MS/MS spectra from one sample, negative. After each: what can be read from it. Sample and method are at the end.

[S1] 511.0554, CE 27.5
strong (>30%): 269.0457 [C15H9O5-]
medium (5-30%): 233.0821 [C13H13O4-] 247.0976 [C14H15O4-] 263.1290 270.0492 431.0988 [C21H19O10- (loss of SO3)] 511.0553 [C21H19O13S- precursor]
weak (<5%): 169.0659 223.0405 232.0744 248.1055 251.0350 262.1215 307.1188
Interpretation: Likely formula C21H20O13S ([M-H]-, ion C21H19O13S-). (p = 0.96).

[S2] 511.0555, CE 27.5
strong (>30%): 284.0329 [C15H8O6-•] 299.0562 [C16H11O6-]
medium (5-30%): 110.0011 137.9960 165.9909 300.0595 431.0986 [C21H19O10- (loss of SO3)] 511.0554 [C21H19O13S- precursor]
weak (<5%): 96.9602 119.0503 285.0363 301.1811 331.1918 349.2025
Interpretation: Likely formula C21H20O13S ([M-H]-, ion C21H19O13S-). Class: Flavonoids. (p = 0.99).

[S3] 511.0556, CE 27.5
strong (>30%): 269.0456 [C15H9O5-]
medium (5-30%): 197.0609 [C13H9O2-] 431.0981 [C21H19O10- (loss of SO3)] 511.0553 [C21H19O13S- precursor]
weak (<5%): 96.9602 171.0452 225.0560 241.0027 241.0507 270.0492
Interpretation: Likely formula C21H20O13S ([M-H]-, ion C21H19O13S-). (p = 0.99).

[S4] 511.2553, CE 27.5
strong (>30%): 59.0139 [C2H3O2-] 119.0504 [C8H7O-] 511.2575 [C26H39O10- precursor]
medium (5-30%): 71.0139 [C3H3O2-] 85.0296 [C4H5O2-] 101.0246 [C4H5O3-] 116.9287 289.2180 [C19H29O2-] 303.1969 [C19H27O3-] 351.2177 [C20H31O5-] 467.2654 [C25H39O8- (loss of CO2)] 479.1715 493.2468
weak (<5%): 73.0294 [C3H5O2-]
Interpretation: Ion formula C26H39O10-; adduct and structure open. (p = 0.99).

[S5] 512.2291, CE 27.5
strong (>30%): 59.0138 [C2H3O2-] 122.0249 [C6H4NO2-] 136.0405 [C7H6NO2-] 150.0562 [C8H8NO2-] 273.1498 [C17H21O3-]
medium (5-30%): 109.0295 [C6H5O2-] 119.0869 [C9H11-] 163.0766 [C10H11O2-] 178.0510 [C9H8NO3-] 329.1766 [C20H25O4-] 452.2081 [C26H30NO6- (loss of C2H4O2)]
weak (<5%): 108.0457 [C6H6NO-] 125.0245 255.1395 [C17H19O2-]
Interpretation: Ion formula C28H34NO8-; adduct and structure open. Class: Prenol lipids. (p = 0.94).

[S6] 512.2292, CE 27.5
strong (>30%): 59.0139 [C2H3O2-] 61.9883 122.0250 [C6H4NO2-] 136.0406 [C7H6NO2-]
medium (5-30%): 150.0564 [C8H8NO2-] 163.0767 [C10H11O2-] 178.0508 [C9H8NO3-] 255.1391 [C17H19O2-] 273.1499 [C17H21O3-] 284.0331 300.0258
weak (<5%): 119.0506 [C8H7O-] 301.0309 452.2093 [C26H30NO6- (loss of C2H4O2)]
Interpretation: Ion formula C28H34NO8-; adduct and structure open. Class: Prenol lipids. (p = 0.94).

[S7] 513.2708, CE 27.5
strong (>30%): 59.0139 [C2H3O2-] 71.0139 [C3H3O2-] 73.0295 [C3H5O2-] 85.0296 [C4H5O2-] 89.0246 [C3H5O3-] 101.0245 [C4H5O3-] 113.0247 [C5H5O3-] 161.0459 [C6H9O5-] 513.2709 [C26H41O10- precursor]
medium (5-30%): 83.0140 [C4H3O2-] 119.0353 [C4H7O4-] 307.2273 [C19H31O3-] 351.2178 [C20H31O5-] 469.2813 [C25H41O8- (loss of CO2)]
Interpretation: Ion formula C26H41O10-; adduct and structure open. Class: Prenol lipids. (p = 1.00).

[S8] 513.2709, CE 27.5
strong (>30%): 59.0139 [C2H3O2-] 71.0139 [C3H3O2-] 89.0246 [C3H5O3-] 101.0246 [C4H5O3-] 513.2707 [C26H41O10- precursor]
medium (5-30%): 57.0346 [C3H5O-] 73.0296 [C3H5O2-] 83.0139 [C4H3O2-] 85.0296 [C4H5O2-] 113.0246 [C5H5O3-] 119.0351 [C4H7O4-] 161.0458 [C6H9O5-] 179.0566 [C6H11O6-] 351.2194 [C20H31O5-]
Interpretation: Likely formula C26H42O10 ([M-H]-, ion C26H41O10-). Class: Prenol lipids. (p = 0.98).

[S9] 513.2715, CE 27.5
strong (>30%): 59.0139 [C2H3O2-] 513.2707 [C26H41O10- precursor]
medium (5-30%): 71.0138 [C3H3O2-] 73.0295 [C3H5O2-] 101.0244 [C4H5O3-] 122.0251 249.1857 [C16H25O2-] 291.1968 [C18H27O3-] 495.2618 [C26H39O9- (loss of H2O)]
weak (<5%): 83.0139 85.0295 113.0247 [C5H5O3-] 171.1031 [C9H15O3-] 231.1021
Interpretation: Likely formula C26H42O10 ([M-H]-, ion C26H41O10-). (p = 0.94).

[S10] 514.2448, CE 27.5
strong (>30%): 59.0139 [C2H3O2-] 81.0346 [C5H5O-] 99.0454 [C5H7O2-] 122.0250 [C6H4NO2-]
medium (5-30%): 84.0217 428.2083 [C24H30NO6- (loss of C4H6O2)] 470.2195 [C26H32NO7- (loss of C2H4O)] 484.2313 514.2423 [C28H36NO8- precursor]
weak (<5%): 61.9883 71.0503 [C4H7O-] 73.0294 128.0482 324.1649
Interpretation: Likely formula C28H37NO8 ([M-H]-, ion C28H36NO8-). (p = 0.94).

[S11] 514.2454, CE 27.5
strong (>30%): 59.0139 [C2H3O2-] 81.0347 [C5H5O-] 99.0453 [C5H7O2-] 122.0250 [C6H4NO2-]
medium (5-30%): 84.0216 428.2087 [C24H30NO6- (loss of C4H6O2)] 470.2187 [C26H32NO7- (loss of C2H4O)] 484.2325 514.2450 [C28H36NO8- precursor]
weak (<5%): 61.9883 71.0503 [C4H7O-] 119.0503 123.0281 128.0482
Interpretation: Likely formula C28H37NO8 ([M-H]-, ion C28H36NO8-). (p = 0.94).

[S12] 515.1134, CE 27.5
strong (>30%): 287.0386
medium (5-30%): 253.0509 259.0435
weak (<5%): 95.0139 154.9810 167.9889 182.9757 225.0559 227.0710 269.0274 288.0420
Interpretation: No annotation.

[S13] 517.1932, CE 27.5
strong (>30%): 59.0139 [C2H3O2-] 71.0138 [C3H3O2-] 89.0246 [C3H5O3-] 125.0245 [C6H5O3-] 148.0533 [C9H8O2-•] 233.0668 [C9H13O7-] 293.0880 [C11H17O9-]
medium (5-30%): 61.9884 97.0294 [C5H5O2-] 99.0088 [C4H3O3-] 101.0246 [C4H5O3-] 131.0352 [C5H7O4-] 135.0449 [C8H7O2-] 179.0350 [C9H7O4-]
Interpretation: Ion formula C23H33O13-; adduct and structure open. (p = 1.00).

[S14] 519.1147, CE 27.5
strong (>30%): 243.0663 [C14H11O4-] 271.0615 [C15H11O5-] 433.1140 [C21H21O10- (loss of C3H2O3)] 475.1246 [C23H23O11- (loss of CO2)]
medium (5-30%): 110.0012 124.0166 137.9960 139.0038 152.0116 165.9912 253.0516 [C15H9O4-] 270.0529 [C15H10O5-•] 272.0649
weak (<5%): 225.0558 [C14H9O3-]
Interpretation: Likely formula C24H24O13 ([M-H]-, ion C24H23O13-). Class: Flavonoids. (p = 1.00).

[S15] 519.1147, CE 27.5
strong (>30%): 213.0195 214.0273 215.0351 [C12H7O4-] 239.0350 283.0251 519.1143 [C24H23O13- precursor]
medium (5-30%): 151.0401 [C8H7O3-] 238.0276 269.0454 [C15H9O5-] 282.0173 297.0410 [C16H9O6-] 314.0438 [C16H10O7-•] 315.0511 [C16H11O7-] 419.0984 [C20H19O10-]
Interpretation: Likely formula C24H24O13 ([M-H]-, ion C24H23O13-). (p = 0.99).
Ranked candidates for C24H24O13 [M-H]-: COC(=O)c1cc(O)c2c(c1)C(O)(OC1OC(COC(C)=O)C(O)C(O)C1O)c1cccc(O)c1C2=O 15% | other 85%

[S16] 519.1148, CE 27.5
strong (>30%): 59.0139 [C2H3O2-] 88.9881 [C2HO4-] 133.0297 [C8H5O2-] 429.1194 [C22H21O9- (loss of C2H2O4)]
medium (5-30%): 60.9931 [CHO3-] 69.0568 71.0138 [C3H3O2-] 73.0293 [C3H5O2-] 101.0244 [C4H5O3-] 109.0301 [C6H5O2-] 135.0455 [C8H7O2-] 321.0401 430.1227
weak (<5%): 113.0247 [C5H5O3-]
Interpretation: Ion formula probably C24H23O13-. (p = 0.63).

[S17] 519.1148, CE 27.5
strong (>30%): 110.0011 165.9909 271.0614 [C15H11O5-] 475.1247 [C23H23O11- (loss of CO2)]
medium (5-30%): 137.9962 139.0041 152.0119 [C7H4O4-•] 225.0562 [C14H9O3-] 243.0664 [C14H11O4-] 253.0503 [C15H9O4-] 270.0530 [C15H10O5-•] 343.0814 433.1144 [C21H21O10- (loss of C3H2O3)] 476.1289
Interpretation: Likely formula C24H24O13 ([M-H]-, ion C24H23O13-). Class: Flavonoids. (p = 0.99).

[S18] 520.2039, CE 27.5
strong (>30%): 59.0138 [C2H3O2-] 61.9884
weak (<5%): 71.0139 73.0296 101.0248 113.0248
Interpretation: The ion is best explained as C22H34NO13-.

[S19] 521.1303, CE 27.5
strong (>30%): 108.0219 [C6H4O2-•] 109.0297 [C6H5O2-] 152.0117 [C7H4O4-•] 153.0196 [C7H5O4-] 521.1306 [C24H25O13- precursor]
medium (5-30%): 59.0138 [C2H3O2-] 135.0453 [C8H7O2-] 175.0040 176.0117 190.0274 [C10H6O4-•] 191.0352 [C10H7O4-] 205.0507 [C11H9O4-] 315.0721 [C13H15O9-] 359.1499 [C20H23O6-]
Interpretation: Ion formula C24H25O13-; adduct and structure open. Class: Organooxygen compounds. (p = 1.00).

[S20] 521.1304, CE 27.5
strong (>30%): 108.0218 [C6H4O2-•] 109.0297 [C6H5O2-] 152.0116 [C7H4O4-•] 521.1304 [C24H25O13- precursor]
medium (5-30%): 59.0138 [C2H3O2-] 135.0455 [C8H7O2-] 149.0244 [C8H5O3-] 153.0196 [C7H5O4-] 175.0038 176.0116 190.0274 [C10H6O4-•] 191.0351 [C10H7O4-] 205.0508 [C11H9O4-] 315.0724 [C13H15O9-]
Interpretation: Ion formula C24H25O13-; adduct and structure open. Class: Organooxygen compounds. (p = 1.00).

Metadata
Study organism: Scutellaria barbata
Acquired on: Q Exactive
Data set: Reference metabolome of Scutellaria barbata, several tissues, redundant spectra removed
